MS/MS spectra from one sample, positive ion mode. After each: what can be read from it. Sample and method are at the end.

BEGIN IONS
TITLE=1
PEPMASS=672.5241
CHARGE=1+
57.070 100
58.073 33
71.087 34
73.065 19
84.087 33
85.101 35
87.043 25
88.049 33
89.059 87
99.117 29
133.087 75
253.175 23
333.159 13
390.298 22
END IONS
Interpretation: Likely formula C34H70O11 ([M+NH4]+, ion C34H74NO11+). tR 7.5 min.
Ranked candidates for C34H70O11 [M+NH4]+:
  CCCCCCCCCCCCCCOCCOCCOCCOCCOCCOCCOCCOCCOCCOCCO (0.46)
  CCCCCCCCCCOCCOCCOCCOCCOCCOCCOCCOCCOCCOCCOCCCC (0.07)
  CCCCCCCOCCOCCOCCOCCOCCOCCOCCOCCOCCOCCOCCCCCCC (0.06)
  CCCCCCCCOCCOCCOCCOCCOCCOCCOCCOCCOCCOCCOCCCCCC (0.06)
  none of these (0.35)
Peak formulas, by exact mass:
  57.070 = C4H9+
  73.065 = C4H9O+
  85.101 = C6H13+
  87.043 = C4H7O2+
  89.059 = C4H9O2+
  99.117 = C7H15+
  133.087 = C6H13O3+

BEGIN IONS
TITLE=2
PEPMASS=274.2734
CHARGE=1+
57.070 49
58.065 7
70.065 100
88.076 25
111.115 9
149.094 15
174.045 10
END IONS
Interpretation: The ion is C16H36NO2+. tR 8.6 min.
Ranked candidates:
  Lauryldiethanolamine, CCCCCCCCCCCCN(CCO)CCO as [M+H]+ (0.21)
  2-[2-ethyldecyl(2-hydroxyethyl)amino]ethanol, CCCCCCCCC(CC)CN(CCO)CCO as [M+H]+ (0.05)
  Palmitic acid, CCCCCCCCCCCCCCCC(=O)O as [M+NH4]+ (0.04)
  none of these (0.70)
Peak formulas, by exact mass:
  57.070 = C4H9+
  58.065 = C3H8N+
  70.065 = C4H8N+
  88.076 = C4H10NO+

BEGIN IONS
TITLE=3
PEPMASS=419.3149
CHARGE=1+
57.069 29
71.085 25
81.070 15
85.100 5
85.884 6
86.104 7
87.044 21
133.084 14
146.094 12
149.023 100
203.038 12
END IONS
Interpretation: Likely formula C26H42O4 ([M+H]+, ion C26H43O4+). Likely class: Benzene and substituted derivatives. tR 8.6 min.
Ranked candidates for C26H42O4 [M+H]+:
  Diisononyl phthalate, CC(C)CCCCCCOC(=O)c1ccccc1C(=O)OCCCCCCC(C)C (0.30)
  Bis(3,5,5-trimethylhexyl) phthalate, CC(CCOC(=O)c1ccccc1C(=O)OCCC(C)CC(C)(C)C)CC(C)(C)C (0.07)
  Octyl decyl phthalate, CCCCCCCCCCOC(=O)c1ccccc1C(=O)OCCCCCCCC (0.05)
  Dinonyl phthalate, CCCCCCCCCOC(=O)c1ccccc1C(=O)OCCCCCCCCC (0.04)
  CC(C)CCCCCCCOC(=O)c1ccccc1C(=O)OCCCCCC(C)C (0.04)
  none of these (0.50)
Peak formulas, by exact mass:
  57.069 = C4H9+
  71.085 = C5H11+
  81.070 = C6H9+
  85.100 = C6H13+
  87.044 = C4H7O2+
  149.023 = C8H5O3+

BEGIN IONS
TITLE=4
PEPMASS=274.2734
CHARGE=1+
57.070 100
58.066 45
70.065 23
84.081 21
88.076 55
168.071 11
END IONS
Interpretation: The ion is C16H36NO2+. tR 8.3 min.
Ranked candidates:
  Lauryldiethanolamine, CCCCCCCCCCCCN(CCO)CCO as [M+H]+ (0.10)
  2-[2-ethyldecyl(2-hydroxyethyl)amino]ethanol, CCCCCCCCC(CC)CN(CCO)CCO as [M+H]+ (0.05)
  Palmitic acid, CCCCCCCCCCCCCCCC(=O)O as [M+NH4]+ (0.04)
  none of these (0.81)
Peak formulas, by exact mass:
  57.070 = C4H9+
  58.066 = C3H8N+
  70.065 = C4H8N+
  84.081 = C5H10N+
  88.076 = C4H10NO+

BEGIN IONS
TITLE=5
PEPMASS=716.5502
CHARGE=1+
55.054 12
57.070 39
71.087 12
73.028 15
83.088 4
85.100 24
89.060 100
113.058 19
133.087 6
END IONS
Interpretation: Likely formula C36H74O12 ([M+NH4]+, ion C36H78NO12+). Likely class: Organooxygen compounds. tR 7.0 min.
Ranked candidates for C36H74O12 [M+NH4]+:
  CCCCCCCCCCCCCCOCCOCCOCCOCCOCCOCCOCCOCCOCCOCCOCCO (0.50)
  none of these (0.50)
Peak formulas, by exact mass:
  55.054 = C4H7+
  57.070 = C4H9+
  73.028 = C3H5O2+
  89.060 = C4H9O2+

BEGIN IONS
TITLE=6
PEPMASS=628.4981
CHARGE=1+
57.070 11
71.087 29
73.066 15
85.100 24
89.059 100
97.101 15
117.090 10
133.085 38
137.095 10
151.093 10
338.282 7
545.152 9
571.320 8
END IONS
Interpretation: Likely formula C32H66O10 ([M+NH4]+, ion C32H70NO10+). Likely class: Organooxygen compounds. tR 6.7 min.
Ranked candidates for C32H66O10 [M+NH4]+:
  CCCCCCCCCCCCCCOCCOCCOCCOCCOCCOCCOCCOCCOCCO (0.50)
  none of these (0.50)
Peak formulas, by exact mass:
  57.070 = C4H9+
  73.066 = C4H9O+
  89.059 = C4H9O2+
  97.101 = C7H13+
  133.085 = C6H13O3+
  137.095 = C9H13O+

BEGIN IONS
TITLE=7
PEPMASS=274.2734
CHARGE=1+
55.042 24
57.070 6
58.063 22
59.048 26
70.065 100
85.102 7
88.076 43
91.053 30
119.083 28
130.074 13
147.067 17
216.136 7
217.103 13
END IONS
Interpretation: Likely formula C16H35NO2 ([M+H]+, ion C16H36NO2+). tR 8.5 min.
Ranked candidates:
  Lauryldiethanolamine, CCCCCCCCCCCCN(CCO)CCO as [M+H]+ (0.44)
  Palmitic acid, CCCCCCCCCCCCCCCC(=O)O as [M+NH4]+ (0.07)
  none of these (0.49)
Peak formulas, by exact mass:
  57.070 = C4H9+
  70.065 = C4H8N+
  85.102 = C6H13+
  88.076 = C4H10NO+

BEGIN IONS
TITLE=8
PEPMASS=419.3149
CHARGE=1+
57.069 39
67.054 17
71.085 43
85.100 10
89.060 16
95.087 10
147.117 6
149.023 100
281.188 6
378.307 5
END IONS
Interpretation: Formula C26H42O4, ion [M+H]+. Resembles Diisononyl phthalate (CC(C)CCCCCCOC(=O)c1ccccc1C(=O)OCCCCCCC(C)C) but not peak for peak; possibly an isomer. The isomer Maxacalcitol (C=C1C(=CC=C2CCCC3(C)C2CCC3C(C)OCCC(C)(C)O)CC(O)CC1O) fits about as well. (Benzene and substituted derivatives). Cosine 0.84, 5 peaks. tR 8.6 min.
Peak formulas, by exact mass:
  57.069 = C4H9+
  71.085 = C5H11+
  85.100 = C6H13+
  149.023 = C8H5O3+

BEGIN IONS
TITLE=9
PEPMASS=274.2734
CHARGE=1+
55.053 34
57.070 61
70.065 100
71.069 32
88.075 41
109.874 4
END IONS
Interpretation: The ion is C16H36NO2+. tR 8.4 min.
Ranked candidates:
  Lauryldiethanolamine, CCCCCCCCCCCCN(CCO)CCO as [M+H]+ (0.11)
  2-[2-ethyldecyl(2-hydroxyethyl)amino]ethanol, CCCCCCCCC(CC)CN(CCO)CCO as [M+H]+ (0.05)
  Palmitic acid, CCCCCCCCCCCCCCCC(=O)O as [M+NH4]+ (0.04)
  none of these (0.80)
Peak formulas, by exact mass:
  57.070 = C4H9+
  70.065 = C4H8N+
  88.075 = C4H10NO+

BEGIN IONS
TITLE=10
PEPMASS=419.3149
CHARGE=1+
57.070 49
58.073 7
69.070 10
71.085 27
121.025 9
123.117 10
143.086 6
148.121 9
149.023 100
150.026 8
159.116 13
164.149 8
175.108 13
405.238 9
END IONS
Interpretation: Likely formula C26H42O4 ([M+H]+, ion C26H43O4+). Likely class: Benzene and substituted derivatives. tR 8.5 min.
Ranked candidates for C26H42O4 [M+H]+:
  Diisononyl phthalate, CC(C)CCCCCCOC(=O)c1ccccc1C(=O)OCCCCCCC(C)C (0.30)
  Bis(3,5,5-trimethylhexyl) phthalate, CC(CCOC(=O)c1ccccc1C(=O)OCCC(C)CC(C)(C)C)CC(C)(C)C (0.07)
  Octyl decyl phthalate, CCCCCCCCCCOC(=O)c1ccccc1C(=O)OCCCCCCCC (0.05)
  Dinonyl phthalate, CCCCCCCCCOC(=O)c1ccccc1C(=O)OCCCCCCCCC (0.04)
  CC(C)CCCCCCCOC(=O)c1ccccc1C(=O)OCCCCCC(C)C (0.04)
  none of these (0.50)
Peak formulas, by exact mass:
  57.070 = C4H9+
  69.070 = C5H9+
  71.085 = C5H11+
  123.117 = C9H15+
  143.086 = C11H11+
  149.023 = C8H5O3+
  159.116 = C12H15+

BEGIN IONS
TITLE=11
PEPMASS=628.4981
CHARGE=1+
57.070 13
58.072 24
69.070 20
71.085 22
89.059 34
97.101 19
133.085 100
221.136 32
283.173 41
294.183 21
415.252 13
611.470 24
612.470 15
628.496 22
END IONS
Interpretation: Likely formula C32H66O10 ([M+NH4]+, ion C32H70NO10+). Likely class: Organooxygen compounds. tR 7.0 min.
Ranked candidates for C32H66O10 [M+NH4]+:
  CCCCCCCCCCCCCCOCCOCCOCCOCCOCCOCCOCCOCCOCCO (0.30)
  CCCCCCCCCCCCOCCCCOCCOCCOCCOCCOCCOCCOCCOCCO (0.07)
  CCCCCCCCCCCCOCC(CC)OCCOCCOCCOCCOCCOCCOCCOCCO (0.07)
  CCCCCCCOCCOCCOCCOCCOCCOCCOCCOCCOCCOCCCCCCC (0.03)
  none of these (0.53)
Peak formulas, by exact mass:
  57.070 = C4H9+
  69.070 = C5H9+
  71.085 = C5H11+
  89.059 = C4H9O2+
  97.101 = C7H13+
  133.085 = C6H13O3+
  294.183 = C17H26O4+•
  415.252 = C18H39O10+
  611.470 = C32H67O10+ (loss of NH3)
  612.470 = C31H66NO10+ (loss of CH4)
  628.496 = C32H70NO10+ precursor

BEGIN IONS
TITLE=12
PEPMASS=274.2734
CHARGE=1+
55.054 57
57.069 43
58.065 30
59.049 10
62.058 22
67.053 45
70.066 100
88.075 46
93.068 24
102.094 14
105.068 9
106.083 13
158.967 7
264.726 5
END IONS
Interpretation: The ion is C16H36NO2+. tR 8.4 min.
Ranked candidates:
  Lauryldiethanolamine, CCCCCCCCCCCCN(CCO)CCO as [M+H]+ (0.10)
  2-[2-ethyldecyl(2-hydroxyethyl)amino]ethanol, CCCCCCCCC(CC)CN(CCO)CCO as [M+H]+ (0.05)
  Palmitic acid, CCCCCCCCCCCCCCCC(=O)O as [M+NH4]+ (0.04)
  none of these (0.81)
Peak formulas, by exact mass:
  55.054 = C4H7+
  57.069 = C4H9+
  58.065 = C3H8N+
  59.049 = C3H7O+
  70.066 = C4H8N+
  88.075 = C4H10NO+

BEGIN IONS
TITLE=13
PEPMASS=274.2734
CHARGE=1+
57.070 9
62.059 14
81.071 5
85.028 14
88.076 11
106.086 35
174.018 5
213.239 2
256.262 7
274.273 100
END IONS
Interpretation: Likely formula C16H35NO2 ([M+H]+, ion C16H36NO2+). tR 8.1 min.
Ranked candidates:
  Lauryldiethanolamine, CCCCCCCCCCCCN(CCO)CCO as [M+H]+ (0.29)
  Palmitic acid, CCCCCCCCCCCCCCCC(=O)O as [M+NH4]+ (0.07)
  none of these (0.64)
Peak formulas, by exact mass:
  57.070 = C4H9+
  88.076 = C4H10NO+
  106.086 = C4H12NO2+
  256.262 = C16H34NO+ (loss of H2O)
  274.273 = C16H36NO2+ precursor

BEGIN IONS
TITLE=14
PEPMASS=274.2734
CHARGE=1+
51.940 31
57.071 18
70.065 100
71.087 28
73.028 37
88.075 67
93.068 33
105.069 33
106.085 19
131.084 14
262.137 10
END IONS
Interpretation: Likely formula C16H35NO2 ([M+H]+, ion C16H36NO2+). tR 7.6 min.
Ranked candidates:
  Lauryldiethanolamine, CCCCCCCCCCCCN(CCO)CCO as [M+H]+ (0.44)
  Palmitic acid, CCCCCCCCCCCCCCCC(=O)O as [M+NH4]+ (0.11)
  none of these (0.45)
Peak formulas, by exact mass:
  70.065 = C4H8N+
  73.028 = C3H5O2+
  88.075 = C4H10NO+
  106.085 = C4H12NO2+

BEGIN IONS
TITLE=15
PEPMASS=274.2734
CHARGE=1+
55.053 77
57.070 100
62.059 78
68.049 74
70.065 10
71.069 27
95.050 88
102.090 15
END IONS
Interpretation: Likely formula C16H35NO2 ([M+H]+, ion C16H36NO2+). tR 7.4 min.
Ranked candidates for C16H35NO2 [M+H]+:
  Lauryldiethanolamine, CCCCCCCCCCCCN(CCO)CCO (0.43)
  none of these (0.57)
Peak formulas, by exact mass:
  55.053 = C4H7+
  57.070 = C4H9+
  62.059 = C2H8NO+
  68.049 = C4H6N+
  70.065 = C4H8N+

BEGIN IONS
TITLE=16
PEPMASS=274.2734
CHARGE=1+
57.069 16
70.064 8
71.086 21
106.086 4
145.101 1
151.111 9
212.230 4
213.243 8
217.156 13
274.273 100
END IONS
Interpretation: The ion is C16H36NO2+. tR 7.9 min.
Ranked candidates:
  Lauryldiethanolamine, CCCCCCCCCCCCN(CCO)CCO as [M+H]+ (0.29)
  Methyl pentadecanoate, CCCCCCCCCCCCCCC(=O)OC as [M+NH4]+ (0.04)
  none of these (0.67)
Peak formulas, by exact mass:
  57.069 = C4H9+
  70.064 = C4H8N+
  71.086 = C5H11+
  106.086 = C4H12NO2+
  274.273 = C16H36NO2+ precursor

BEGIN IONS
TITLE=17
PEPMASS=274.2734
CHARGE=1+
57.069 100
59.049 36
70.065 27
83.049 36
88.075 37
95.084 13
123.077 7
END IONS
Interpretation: The ion is C16H36NO2+. tR 8.0 min.
Ranked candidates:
  Lauryldiethanolamine, CCCCCCCCCCCCN(CCO)CCO as [M+H]+ (0.21)
  2-[2-ethyldecyl(2-hydroxyethyl)amino]ethanol, CCCCCCCCC(CC)CN(CCO)CCO as [M+H]+ (0.05)
  Palmitic acid, CCCCCCCCCCCCCCCC(=O)O as [M+NH4]+ (0.04)
  none of these (0.70)
Peak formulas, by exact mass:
  57.069 = C4H9+
  59.049 = C3H7O+
  70.065 = C4H8N+
  83.049 = C5H7O+
  88.075 = C4H10NO+

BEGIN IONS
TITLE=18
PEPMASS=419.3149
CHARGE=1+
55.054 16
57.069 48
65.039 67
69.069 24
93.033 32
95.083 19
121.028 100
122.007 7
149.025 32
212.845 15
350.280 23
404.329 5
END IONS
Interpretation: Likely formula C26H42O4 ([M+H]+, ion C26H43O4+). Likely class: Benzene and substituted derivatives. tR 8.4 min.
Peak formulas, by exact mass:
  55.054 = C4H7+
  57.069 = C4H9+
  65.039 = C5H5+
  69.069 = C5H9+
  93.033 = C6H5O+
  121.028 = C7H5O2+
  350.280 = C22H38O3+•

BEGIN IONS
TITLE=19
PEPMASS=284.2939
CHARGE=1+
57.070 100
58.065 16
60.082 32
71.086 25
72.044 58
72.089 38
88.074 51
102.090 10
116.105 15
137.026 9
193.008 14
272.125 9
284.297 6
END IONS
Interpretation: The ion is C18H38NO+. tR 7.3 min.
Peak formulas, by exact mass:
  57.070 = C4H9+
  58.065 = C3H8N+
  71.086 = C5H11+
  72.044 = C3H6NO+
  284.297 = C18H38NO+ precursor

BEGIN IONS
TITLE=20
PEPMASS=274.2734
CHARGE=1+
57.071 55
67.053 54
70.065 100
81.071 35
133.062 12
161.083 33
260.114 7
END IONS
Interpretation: The ion is C16H36NO2+. Likely class: Fatty Acyls. tR 7.8 min.
Peak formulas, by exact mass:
  57.071 = C4H9+

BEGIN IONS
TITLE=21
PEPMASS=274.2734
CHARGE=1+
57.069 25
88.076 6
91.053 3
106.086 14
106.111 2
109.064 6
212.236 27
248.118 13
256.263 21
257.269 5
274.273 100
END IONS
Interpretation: Likely formula C16H35NO2 ([M+H]+, ion C16H36NO2+). tR 7.5 min.
Ranked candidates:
  Lauryldiethanolamine, CCCCCCCCCCCCN(CCO)CCO as [M+H]+ (0.10)
  Palmitic acid, CCCCCCCCCCCCCCCC(=O)O as [M+NH4]+ (0.08)
  none of these (0.82)
Peak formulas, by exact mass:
  57.069 = C4H9+
  88.076 = C4H10NO+
  106.086 = C4H12NO2+
  212.236 = C14H30N+ (loss of C2H6O2)
  256.263 = C16H34NO+ (loss of H2O)
  274.273 = C16H36NO2+ precursor

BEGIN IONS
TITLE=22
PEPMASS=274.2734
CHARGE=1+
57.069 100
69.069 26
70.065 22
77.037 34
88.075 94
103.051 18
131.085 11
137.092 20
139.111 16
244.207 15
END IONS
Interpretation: Likely formula C16H35NO2 ([M+H]+, ion C16H36NO2+). tR 8.2 min.
Ranked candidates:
  Lauryldiethanolamine, CCCCCCCCCCCCN(CCO)CCO as [M+H]+ (0.29)
  Palmitic acid, CCCCCCCCCCCCCCCC(=O)O as [M+NH4]+ (0.13)
  none of these (0.58)
Peak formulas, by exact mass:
  57.069 = C4H9+
  69.069 = C5H9+
  70.065 = C4H8N+
  88.075 = C4H10NO+
  139.111 = C9H15O+

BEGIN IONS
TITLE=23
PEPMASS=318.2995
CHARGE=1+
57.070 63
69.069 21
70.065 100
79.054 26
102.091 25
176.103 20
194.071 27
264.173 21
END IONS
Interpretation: The ion is C18H40NO3+. tR 8.4 min.
Peak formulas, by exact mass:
  57.070 = C4H9+
  69.069 = C5H9+
  79.054 = C6H7+

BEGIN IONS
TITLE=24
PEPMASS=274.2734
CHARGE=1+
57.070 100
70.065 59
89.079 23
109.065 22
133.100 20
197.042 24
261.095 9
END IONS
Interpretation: The ion is C16H36NO2+. Likely class: Fatty Acyls. tR 8.0 min.
Ranked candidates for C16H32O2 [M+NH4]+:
  Ethyl myristate, CCCCCCCCCCCCCC(=O)OCC (0.30)
  Octyl octanoate, CCCCCCCCOC(=O)CCCCCCC (0.16)
  Hexyl decanoate, CCCCCCCCCC(=O)OCCCCCC (0.10)
  6-methylheptyl octanoate, CCCCCCCC(=O)OCCCCCC(C)C (0.04)
  none of these (0.40)
Peak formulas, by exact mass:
  57.070 = C4H9+
  70.065 = C4H8N+

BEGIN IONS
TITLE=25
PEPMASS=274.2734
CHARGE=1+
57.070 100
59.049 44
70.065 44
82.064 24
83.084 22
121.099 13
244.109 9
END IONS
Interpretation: The ion is C16H36NO2+. tR 7.7 min.
Ranked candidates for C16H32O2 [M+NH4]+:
  Octyl octanoate, CCCCCCCCOC(=O)CCCCCCC (0.30)
  Hexyl decanoate, CCCCCCCCCC(=O)OCCCCCC (0.07)
  none of these (0.63)
Peak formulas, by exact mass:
  57.070 = C4H9+
  59.049 = C3H7O+
  70.065 = C4H8N+

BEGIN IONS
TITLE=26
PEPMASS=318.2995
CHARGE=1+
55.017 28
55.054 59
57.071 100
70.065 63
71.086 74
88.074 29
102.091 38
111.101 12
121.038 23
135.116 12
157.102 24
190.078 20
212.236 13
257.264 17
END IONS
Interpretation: The ion is C18H40NO3+. tR 8.7 min.
Peak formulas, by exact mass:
  55.017 = C3H3O+
  55.054 = C4H7+
  57.071 = C4H9+
  70.065 = C4H8N+
  71.086 = C5H11+
  102.091 = C5H12NO+

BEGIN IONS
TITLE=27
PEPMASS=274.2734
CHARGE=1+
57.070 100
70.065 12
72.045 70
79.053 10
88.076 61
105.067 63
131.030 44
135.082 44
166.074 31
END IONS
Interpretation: The ion is C16H36NO2+. tR 7.8 min.
Ranked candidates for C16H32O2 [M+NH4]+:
  Palmitic acid, CCCCCCCCCCCCCCCC(=O)O (0.30)
  Methyl pentadecanoate, CCCCCCCCCCCCCCC(=O)OC (0.11)
  none of these (0.59)
Peak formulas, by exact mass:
  57.070 = C4H9+
  70.065 = C4H8N+
  72.045 = C3H6NO+
  79.053 = C6H7+
  88.076 = C4H10NO+

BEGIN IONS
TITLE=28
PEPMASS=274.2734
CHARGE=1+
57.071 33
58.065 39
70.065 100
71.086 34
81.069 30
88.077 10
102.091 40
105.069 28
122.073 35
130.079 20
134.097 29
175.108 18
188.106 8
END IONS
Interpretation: Likely formula C16H35NO2 ([M+H]+, ion C16H36NO2+). Likely class: Fatty Acyls. tR 8.5 min.
Ranked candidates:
  Lauryldiethanolamine, CCCCCCCCCCCCN(CCO)CCO as [M+H]+ (0.44)
  Palmitic acid, CCCCCCCCCCCCCCCC(=O)O as [M+NH4]+ (0.14)
  none of these (0.42)
Peak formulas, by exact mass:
  58.065 = C3H8N+
  70.065 = C4H8N+
  71.086 = C5H11+
  81.069 = C6H9+
  102.091 = C5H12NO+

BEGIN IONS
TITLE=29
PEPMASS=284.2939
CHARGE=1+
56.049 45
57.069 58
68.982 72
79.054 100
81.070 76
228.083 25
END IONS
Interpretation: The ion is C18H38NO+. tR 7.3 min.
Peak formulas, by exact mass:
  56.049 = C3H6N+
  57.069 = C4H9+
  79.054 = C6H7+
  81.070 = C6H9+

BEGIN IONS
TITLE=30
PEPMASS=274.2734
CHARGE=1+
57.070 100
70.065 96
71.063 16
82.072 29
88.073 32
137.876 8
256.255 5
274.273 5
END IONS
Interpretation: The ion is C16H36NO2+. tR 8.2 min.
Ranked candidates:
  Lauryldiethanolamine, CCCCCCCCCCCCN(CCO)CCO as [M+H]+ (0.21)
  2-[2-ethyldecyl(2-hydroxyethyl)amino]ethanol, CCCCCCCCC(CC)CN(CCO)CCO as [M+H]+ (0.05)
  Palmitic acid, CCCCCCCCCCCCCCCC(=O)O as [M+NH4]+ (0.04)
  none of these (0.70)
Peak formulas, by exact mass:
  57.070 = C4H9+
  70.065 = C4H8N+
  274.273 = C16H36NO2+ precursor

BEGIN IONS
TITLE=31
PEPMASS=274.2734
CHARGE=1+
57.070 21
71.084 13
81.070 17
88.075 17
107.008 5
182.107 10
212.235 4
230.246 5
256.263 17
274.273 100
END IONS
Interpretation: Likely formula C16H35NO2 ([M+H]+, ion C16H36NO2+). tR 7.9 min.
Ranked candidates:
  Lauryldiethanolamine, CCCCCCCCCCCCN(CCO)CCO as [M+H]+ (0.34)
  Palmitic acid, CCCCCCCCCCCCCCCC(=O)O as [M+NH4]+ (0.16)
  none of these (0.50)
Peak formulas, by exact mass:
  57.070 = C4H9+
  81.070 = C6H9+
  88.075 = C4H10NO+
  256.263 = C16H34NO+ (loss of H2O)
  274.273 = C16H36NO2+ precursor

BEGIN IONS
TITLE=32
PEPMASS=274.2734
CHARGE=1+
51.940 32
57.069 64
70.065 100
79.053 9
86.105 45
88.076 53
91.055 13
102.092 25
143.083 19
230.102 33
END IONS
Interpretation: The ion is C16H36NO2+. tR 7.7 min.
Ranked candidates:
  Lauryldiethanolamine, CCCCCCCCCCCCN(CCO)CCO as [M+H]+ (0.20)
  2-[2-ethyldecyl(2-hydroxyethyl)amino]ethanol, CCCCCCCCC(CC)CN(CCO)CCO as [M+H]+ (0.05)
  Palmitic acid, CCCCCCCCCCCCCCCC(=O)O as [M+NH4]+ (0.04)
  none of these (0.71)
Peak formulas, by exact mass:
  57.069 = C4H9+
  70.065 = C4H8N+
  79.053 = C6H7+
  88.076 = C4H10NO+
  102.092 = C5H12NO+

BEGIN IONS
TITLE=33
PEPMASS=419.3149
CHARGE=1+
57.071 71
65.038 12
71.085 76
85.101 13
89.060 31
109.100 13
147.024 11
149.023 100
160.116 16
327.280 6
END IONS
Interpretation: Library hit: Diisononyl phthalate; C26H42O4; [M+H]+; CC(C)CCCCCCOC(=O)c1ccccc1C(=O)OCCCCCCC(C)C. Regioisomers cannot be ruled out by MS2. (Benzenoids / Benzene and substituted derivatives). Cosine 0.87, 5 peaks. tR 8.3 min.
Peak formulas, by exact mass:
  65.038 = C5H5+
  71.085 = C5H11+
  85.101 = C6H13+
  149.023 = C8H5O3+

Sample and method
Acquired on: 6545 Q-TOF LC/MS
Run type: blank
Method: Agilent 6545 Q-TOF LC/MS
Study: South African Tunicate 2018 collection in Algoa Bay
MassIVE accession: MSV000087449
